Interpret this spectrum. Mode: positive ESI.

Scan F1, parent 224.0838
(224.084,22) precursor
(207.057,100) C12H12ClO+
(189.047,8) C12H10Cl+
(179.062,55) C11H12Cl+
(163.031,9) C10H8Cl+
(159.969,10)
(155.975,8)
(141.959,10)
(125.015,77) C7H6Cl+
(113.964,14)
ID: Composition C12H15ClNO+; not identified further. tR 144 s.

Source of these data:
Source: Mus musculus
MS platform: Q Exactive
Preparation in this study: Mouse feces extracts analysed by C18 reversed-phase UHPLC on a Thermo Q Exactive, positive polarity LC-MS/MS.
Material: feces
Medium: high-fat diet
Genotype: wild type
Project: SEED - Fpr1
